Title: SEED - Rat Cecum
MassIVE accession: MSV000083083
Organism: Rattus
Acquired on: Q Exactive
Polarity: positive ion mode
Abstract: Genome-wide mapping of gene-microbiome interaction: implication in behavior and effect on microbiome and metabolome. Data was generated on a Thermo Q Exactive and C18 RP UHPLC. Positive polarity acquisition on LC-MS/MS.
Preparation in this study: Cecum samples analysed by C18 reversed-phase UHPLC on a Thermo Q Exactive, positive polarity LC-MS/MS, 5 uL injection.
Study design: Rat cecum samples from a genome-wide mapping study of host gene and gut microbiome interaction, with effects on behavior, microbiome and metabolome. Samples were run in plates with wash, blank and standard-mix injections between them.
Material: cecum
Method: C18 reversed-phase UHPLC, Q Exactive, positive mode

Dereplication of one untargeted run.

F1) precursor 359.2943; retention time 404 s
67.0546/0.174 "C5H7+"
79.0544/0.127 "C6H7+"
81.0699/0.689 "C6H9+"
83.0855/0.118 "C6H11+"
93.0699/0.274 "C7H9+"
95.0854/0.764 "C7H11+"
105.0695/0.119 "C8H9+"
107.0854/0.414 "C8H11+"
109.1012/0.563 "C8H13+"
119.0851/0.146 "C9H11+"
121.1011/0.679 "C9H13+"
123.1170/0.152 "C9H15+"
133.1009/0.159 "C10H13+"
135.1166/0.964 "C10H15+"
147.1168/0.207 "C11H15+"
149.1323/0.705 "C11H17+"
161.1323/0.154 "C12H17+"
163.1478/0.376 "C12H19+"
177.1274/0.125 "C12H17O+"
177.1637/0.139 "C13H21+"
181.1215/0.174 "C11H17O2+"
189.1633/0.170 "C14H21+"
195.1382/0.238 "C12H19O2+"
203.1791/0.123 "C15H23+"
209.1531/0.118 "C13H21O2+"
249.1848/0.164 "C16H25O2+"
263.2003/0.122 "C17H27O2+ (loss of C7H12)"
359.2942/1.000 "precursor"
ID: Lithocholic acid, C24H40O3, [M+H-H2O]+, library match (level 2). SMILES CC(CCC(=O)O)C1CCC2C3CCC4CC(O)CCC4(C)C3CCC12C

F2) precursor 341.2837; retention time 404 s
74.8736/0.058
81.0699/0.309 "C6H9+"
85.0649/0.057 "C5H9O+"
93.0701/0.089 "C7H9+"
95.0854/0.118 "C7H11+"
104.1065/0.051
109.1012/0.135 "C8H13+"
121.1015/0.087 "C9H13+"
123.1166/0.052 "C9H15+"
135.1167/0.223 "C10H15+"
145.1007/0.072 "C11H13+"
147.1163/0.066 "C11H15+"
159.1164/0.117 "C12H15+"
163.0478/0.051
187.1475/0.095 "C14H19+"
213.1629/0.128 "C16H21+"
283.1259/0.066
301.1404/0.142
323.2732/0.934 "C24H35+ (loss of H2O)"
324.2755/0.062
341.2822/1.000 "precursor"
ID: Composition C24H37O+; not identified further. Estimated probability 1.00.
Chance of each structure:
0.04 CC(CCC=O)C1CCC2C3CCC4CC(O)CCC4(C)C3=CCC12C as [M+H-H2O]+
0.03 CC(=O)CCCC1CCC2C3CC=C4CC(O)CCC4(C)C3CCC12C as [M+H-H2O]+
0.03 Lithocholic acid, CC(CCC(=O)O)C1CCC2C3CCC4CC(O)CCC4(C)C3CCC12C as [M+H-2H2O]+
0.90 other

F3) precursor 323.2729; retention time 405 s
79.0542/0.032 "C6H7+"
81.0698/0.053 "C6H9+"
93.0693/0.034 "C7H9+"
95.0852/0.060 "C7H11+"
110.9192/0.033
119.0853/0.056 "C9H11+"
133.1018/0.049 "C10H13+"
145.1010/0.052 "C11H13+"
161.1329/0.045 "C12H17+"
173.1319/0.044 "C13H17+"
187.1477/0.063 "C14H19+"
199.1474/0.063 "C15H19+"
213.1634/0.150 "C16H21+"
227.1787/0.130 "C17H23+ (loss of C7H12)"
264.2683/0.051
323.2729/1.000 "precursor"
ID: Ion formula probably C24H35+. Estimated probability 0.87.

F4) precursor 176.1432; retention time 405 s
81.9320/0.036
107.0856/0.059 "C8H11+ (loss of C4H7N)"
119.0858/0.056 "C9H11+ (loss of C3H7N)"
121.1013/0.068 "C9H13+ (loss of C3H5N)"
134.0963/0.374 "C9H12N+ (loss of C3H6)"
135.0444/0.055
135.1170/0.046 "C10H15+ (loss of C2H3N)"
152.9648/0.048
176.1431/1.000 "precursor"
ID: Composition C12H18N+; not identified further. Estimated probability 0.99.

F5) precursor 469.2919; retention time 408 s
57.0340/0.035
83.0857/0.032
97.1010/0.098 "C7H13+"
98.9841/0.442 "H4O4P+"
155.0103/1.000 "C3H8O5P+"
173.0206/0.156 "C3H10O6P+"
229.0469/0.145 "C6H14O7P+"
ID: Lipid LPG O-16:1 (C22H45O8P, [M+H]+); chains and positions are not fixed. Estimated probability 0.92.

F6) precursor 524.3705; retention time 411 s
60.0812/0.053 "C3H10N+"
80.9482/0.039
86.0964/0.182 "C5H12N+"
104.1068/0.904 "C5H14NO+"
107.9274/0.033
170.9528/0.037
184.0730/1.000 "C5H15NO4P+"
239.7267/0.033
308.0234/0.040
349.6716/0.037
376.3658/0.043
405.2142/0.040
470.7957/0.043
524.3739/0.068 "precursor"
ID: LPC 18:0, C26H54NO7P, [M+H]+; lysophosphatidylcholine by its class-specific fragments. The spectrum gives chain length, not branching or attachment site.

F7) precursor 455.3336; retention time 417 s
115.0365/0.408 "C3H8NaO3+"
335.9363/0.015
363.2887/0.025 "C23H39O3+ (loss of CH9NaO3)"
455.3339/1.000 "precursor"
ID: Composition C24H48NaO6+; not identified further. Estimated probability 0.94.

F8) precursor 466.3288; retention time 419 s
84.0806/0.141 "C5H10N+"
98.9843/0.031
155.0098/0.046 "C3H8O5P+"
294.3149/1.000 "C20H40N+"
295.3183/0.160
312.3257/0.423 "C20H42NO+"
313.3282/0.034
392.2919/0.053 "C20H43NO4P+ (loss of C3H6O2)"
448.3186/0.123 "C23H47NO5P+ (loss of H2O)"
466.3306/0.142 "precursor"
ID: Likely formula C23H48NO6P ([M+H]+, ion C23H49NO6P+). Estimated probability 0.97.
Chance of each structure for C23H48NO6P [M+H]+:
0.09 CCCCCCCCC=CCCCCCCCCNCCOP(=O)(O)OCC(O)CO (in silico)
0.91 other

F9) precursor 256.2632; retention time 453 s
57.0703/0.060 "C4H9+"
88.0757/0.135 "C4H10NO+"
102.0917/0.046 "C5H12NO+"
140.0677/0.065
230.9233/0.037
256.2632/1.000 "precursor"
ID: Likely formula C16H33NO ([M+H]+, ion C16H34NO+). Estimated probability 0.92.
Chance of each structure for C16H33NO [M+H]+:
0.40 4-Dodecylmorpholine, CCCCCCCCCCCCN1CCOCC1
0.13 Palmitamide, CCCCCCCCCCCCCCCC(N)=O
0.47 other

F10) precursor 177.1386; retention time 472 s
56.8977/0.022
58.0656/0.027 "C3H8N+"
119.0490/0.066
134.0962/0.664 "C9H12N+ (loss of C2H5N)"
153.9367/0.060
177.1376/1.000 "precursor"
ID: Likely formula C11H16N2 ([M+H]+, ion C11H17N2+). Estimated probability 0.90.
Chance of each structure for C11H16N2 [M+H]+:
0.20 1-(3-Methylphenyl)piperazine, Cc1cccc(N2CCNCC2)c1
0.05 1-(4-methylphenyl)piperazine, Cc1ccc(N2CCNCC2)cc1
0.03 Ortho-Methylphenylpiperazine, Cc1ccccc1N1CCNCC1
0.03 1-methyl-3-phenylpiperazine, CN1CCNC(c2ccccc2)C1
0.69 other

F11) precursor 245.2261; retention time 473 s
80.9997/0.037
81.0702/0.080 "C6H9+"
90.9644/0.037
93.0696/0.049 "C7H9+"
95.0854/0.074 "C7H11+"
119.0856/0.166 "C9H11+"
121.1012/0.039 "C9H13+"
123.1166/0.051 "C9H15+"
125.9987/0.042
128.9588/0.051
133.1011/0.158 "C10H13+"
135.1164/0.075 "C10H15+"
147.1169/0.175 "C11H15+ (loss of C7H14)"
149.1332/0.073 "C11H17+ (loss of C7H12)"
161.1328/0.081 "C12H17+ (loss of C6H12)"
163.1479/0.045 "C12H19+ (loss of C6H10)"
170.1736/0.042
175.1480/0.170 "C13H19+ (loss of C5H10)"
189.1633/0.085 "C14H21+ (loss of C4H8)"
245.2256/1.000 "precursor"
ID: Composition C18H29+; not identified further. Estimated probability 1.00.

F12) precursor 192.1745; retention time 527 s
55.9168/0.011
73.9037/0.012
114.9616/0.013
128.9744/0.017
130.9662/0.014
148.1118/0.230 "C10H14N+ (loss of C3H8)"
148.9769/0.024
149.1159/0.059
169.9900/0.017
174.1269/0.023
175.0931/0.012
192.1744/1.000 "precursor"
ID: Composition C13H22N+; not identified further. Estimated probability 0.96.

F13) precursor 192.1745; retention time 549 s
70.9504/0.010
83.0462/0.009
148.1119/0.206 "C10H14N+ (loss of C3H8)"
149.1155/0.019
150.1016/0.011
174.1272/0.014
192.1743/1.000 "precursor"
ID: Composition C13H22N+; not identified further. Estimated probability 1.00.

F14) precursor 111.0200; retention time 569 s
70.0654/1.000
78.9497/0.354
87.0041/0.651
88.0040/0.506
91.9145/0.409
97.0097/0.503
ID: No annotation.

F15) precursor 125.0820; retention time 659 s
84.0557/0.079 "C3H6N3+ (loss of C2H3N)"
86.9012/0.015
89.8993/0.018
116.9712/0.026
125.0821/1.000 "precursor"
ID: Composition C5H9N4+; not identified further. Estimated probability 0.97.

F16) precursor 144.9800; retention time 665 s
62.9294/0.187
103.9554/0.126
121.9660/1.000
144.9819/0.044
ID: No confident match or formula.

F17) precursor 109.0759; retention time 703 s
68.0498/0.032 "C4H6N+ (loss of C2H3N)"
69.0451/0.033 "C3H5N2+ (loss of C3H4)"
93.0576/0.008 "C6H7N+•"
109.0760/1.000 "precursor"
ID: Composition C6H9N2+; not identified further. Estimated probability 1.00.

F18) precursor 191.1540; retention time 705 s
148.1119/1.000 "C10H14N+ (loss of C2H5N)"
149.1153/0.033
174.1269/0.113 "C12H16N+ (loss of NH3)"
191.1536/0.853 "precursor"
ID: Likely formula C12H18N2 ([M+H]+, ion C12H19N2+). Estimated probability 0.96.

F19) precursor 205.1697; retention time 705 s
58.0657/0.145 "C3H8N+"
72.9376/0.038
113.9636/0.575
123.0438/0.055
131.9743/0.261
134.0964/0.047 "C9H12N+ (loss of C4H9N)"
148.1128/0.039 "C10H14N+ (loss of C3H7N)"
149.0602/0.028
162.1276/0.880 "C11H16N+ (loss of C2H5N)"
163.0984/0.036
163.1321/0.052
188.1436/0.047 "C13H18N+ (loss of NH3)"
189.0917/0.053
205.1694/1.000 "precursor"
ID: Likely formula C13H20N2 ([M+H]+, ion C13H21N2+). Estimated probability 0.97.
Chance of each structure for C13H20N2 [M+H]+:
0.09 1-(3,5-dimethylphenyl)-1,4-diazepane, Cc1cc(C)cc(N2CCCNCC2)c1
0.05 1-(2,6-dimethylphenyl)-1,4-diazepane, Cc1cccc(C)c1N1CCCNCC1
0.05 1-(3,4-dimethylphenyl)-1,4-diazepane, Cc1ccc(N2CCCNCC2)cc1C
0.81 other

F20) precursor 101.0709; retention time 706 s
59.0608/1.000 "C2H7N2+ (loss of C2H2O)"
60.0448/0.108 "C2H6NO+ (loss of C2H3N)"
84.0444/0.172 "C4H6NO+ (loss of NH3)"
101.0709/0.229 "precursor"
ID: Likely formula C4H8N2O ([M+H]+, ion C4H9N2O+). Likely class: Carboxylic acids and derivatives. Estimated probability 0.81.
Chance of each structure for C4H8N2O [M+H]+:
0.20 N-(1-aminoethylidene)acetamide, CC(=O)N=C(C)N
0.05 N-(methyliminomethyl)acetamide, CN=CNC(C)=O
0.75 other

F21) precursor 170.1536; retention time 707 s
55.0547/0.038
60.0448/0.198 "C2H6NO+"
69.0701/0.394 "C5H9+"
111.1167/0.175 "C8H15+ (loss of C2H5NO)"
128.1432/1.000 "C8H18N+ (loss of C2H2O)"
129.1469/0.052
170.1538/0.562 "precursor"
ID: Composition C10H20NO+; not identified further. Estimated probability 1.00.

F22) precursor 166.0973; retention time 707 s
66.0341/0.034
83.0604/0.385 "C4H7N2+ (loss of C4H5NO)"
107.0602/0.096 "C6H7N2+ (loss of C2H5NO)"
123.0914/0.032
124.0868/1.000 "C6H10N3+ (loss of C2H2O)"
125.0709/0.099 "C6H9N2O+ (loss of C2H3N)"
125.0820/0.274
125.0904/0.043
142.9668/0.142
148.0867/0.398 "C8H10N3+ (loss of H2O)"
149.0819/0.065
149.0907/0.047
166.0970/0.512 "precursor"
ID: Likely formula C8H11N3O ([M+H]+, ion C8H12N3O+). Estimated probability 0.87.
Chance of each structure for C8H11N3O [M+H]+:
0.09 N-(2,5-dimethylpyrimidin-4-yl)acetamide, CC(=O)Nc1nc(C)ncc1C (in silico)
0.04 CC(=O)Nc1cnc(C)nc1C (in silico)
0.04 CC(=O)Nc1nc(C)cnc1C (in silico)
0.83 other

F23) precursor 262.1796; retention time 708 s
57.0703/0.080 "C4H9+"
58.0655/0.236 "C3H8N+"
149.0589/0.014 "C9H9O2+"
161.0959/0.008
162.9933/0.008
164.1068/0.008
165.0908/0.010 "C10H13O2+ (loss of C6H11N)"
179.1063/0.011 "C11H15O2+ (loss of C5H9N)"
189.0903/0.059 "C12H13O2+ (loss of C4H11N)"
205.1228/0.009
206.1166/0.031 "C12H16NO2+ (loss of C4H8)"
213.8435/0.008
217.1582/0.009
220.1665/0.007
245.1534/0.042 "C16H21O2+ (loss of NH3)"
262.1795/1.000 "precursor"
ID: Composition C16H24NO2+; not identified further. Estimated probability 1.00.

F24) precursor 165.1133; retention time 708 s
66.0341/0.053 "C4H4N+ (loss of C4H9N3)"
83.0604/0.589 "C4H7N2+ (loss of C4H6N2)"
107.0602/0.575 "C6H7N2+ (loss of C2H6N2)"
123.0914/0.050 "C7H11N2+ (loss of CH2N2)"
124.0868/0.431 "C6H10N3+ (loss of C2H3N)"
125.0710/0.038
125.0820/0.193 "C5H9N4+ (loss of C3H4)"
142.9668/0.113
147.0916/0.050
148.0867/1.000 "C8H10N3+ (loss of NH3)"
149.0821/0.055 "C7H9N4+ (loss of CH4)"
165.1135/0.933 "precursor"
ID: Composition C8H13N4+; not identified further. Estimated probability 1.00.

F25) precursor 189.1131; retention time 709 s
105.9293/0.006
107.0604/0.075 "C6H7N2+ (loss of C4H6N2)"
108.0554/0.017 "C5H6N3+ (loss of C5H7N)"
109.9275/0.008
114.0186/0.007
147.0920/0.011 "C9H11N2+ (loss of CH2N2)"
148.0867/0.161 "C8H10N3+ (loss of C2H3N)"
149.0710/0.026
149.0820/0.016 "C7H9N4+ (loss of C3H4)"
172.0867/0.114 "C10H10N3+ (loss of NH3)"
173.0819/0.013 "C9H9N4+ (loss of CH4)"
174.1147/0.015
189.1134/1.000 "precursor"
ID: Composition C10H13N4+; not identified further. Estimated probability 1.00.
